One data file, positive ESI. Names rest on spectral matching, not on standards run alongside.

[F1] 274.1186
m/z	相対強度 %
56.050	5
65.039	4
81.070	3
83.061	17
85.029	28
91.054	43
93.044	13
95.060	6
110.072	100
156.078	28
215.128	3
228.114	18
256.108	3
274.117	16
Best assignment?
Level 2: C14H15N3O3 | [M+H]+ | O=C(Cc1ccccc1)NC(Cc1cnc[nH]1)C(=O)O Stereochemistry is not determined. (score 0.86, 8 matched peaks). It comes off at 4.4 min.
Peaks: 83.061 C4H7N2+ from *Cc1cnc[nH]1; 91.054 C7H7+ benzyl/tropylium; 93.044 C5H5N2+; 95.060 C5H7N2+; 110.072 C5H8N3+ histidine immonium; 228.114 C13H14N3O+ (CH2O2 lost); 256.108 C14H14N3O2+ (H2O lost); 274.117 C14H16N3O3+ (precursor)

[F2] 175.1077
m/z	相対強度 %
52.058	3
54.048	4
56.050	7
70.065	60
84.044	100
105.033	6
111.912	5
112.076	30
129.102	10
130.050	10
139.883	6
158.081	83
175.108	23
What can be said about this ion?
[M+H]+ of C7H14N2O3. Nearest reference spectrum N-Alpha-Acetyl-Ornithine, CC(=O)NC(CCCN)C(=O)O; the fit is partial, so an isomer is as likely. The spectrum does not separate it from Theanine (CCNC(=O)CCC(N)C(=O)O). (Organic acids and derivatives > Carboxylic acids and derivatives). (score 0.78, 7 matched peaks). It comes off at 4.9 min.
Peaks: 56.050 C3H6N+; 70.065 C4H8N+; 84.044 C4H6NO+ (C3H9NO2 lost); 112.076 C6H10NO+ (CH5NO2 lost); 129.102 C6H13N2O+ (CH2O2 lost); 130.050 C5H8NO3+ (C2H7N lost); 158.081 C7H12NO3+ (NH3 lost); 175.108 C7H15N2O3+ (precursor)

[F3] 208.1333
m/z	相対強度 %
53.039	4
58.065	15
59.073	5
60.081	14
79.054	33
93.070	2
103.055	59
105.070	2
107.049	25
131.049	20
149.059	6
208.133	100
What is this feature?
Phenylalanine betaine, C12H17NO2, [M+H]+, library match (level 2). SMILES C[N+](C)(C)C(Cc1ccccc1)C(=O)[O-] Isomers are not excluded. Compound class: Carboxylic acids and derivatives. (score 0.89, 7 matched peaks). It comes off at 7.3 min.
Peaks: 58.065 C3H8N+; 60.081 C3H10N+ protonated trimethylamine; 79.054 C6H7+ from *c1ccccc1; 103.055 C8H7+; 107.049 C7H7O+; 131.049 C9H7O+ (C3H11NO lost); 208.133 C12H18NO2+ (precursor)

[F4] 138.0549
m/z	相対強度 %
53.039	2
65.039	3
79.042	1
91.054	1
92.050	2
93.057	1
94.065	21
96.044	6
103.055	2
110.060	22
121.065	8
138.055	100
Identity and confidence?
Trigonelline, C7H8NO2, [M]+, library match (level 2). SMILES C[n+]1cccc(C(=O)O)c1. (Pyridines and derivatives). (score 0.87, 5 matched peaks). It comes off at 10.6 min.
Peaks: 65.039 C5H5+ (C2H3NO2 lost); 92.050 C6H6N+ (CH2O2 lost); 94.065 C6H8N+ (CO2 lost); 96.044 C5H6NO+ (C2H2O lost); 110.060 C6H8NO+ (CO lost); 138.055 C7H8NO2+ (precursor)

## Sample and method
Organism: Homo sapiens
MS platform: Q Exactive
Method: pHILIC, Q Exactive, positive mode MS/MS
Extract: chloroform/methanol/water (1:3:1)
Material: urine
Clinical group: resistant hypertension patients
Smoking: NonSmoker
Study: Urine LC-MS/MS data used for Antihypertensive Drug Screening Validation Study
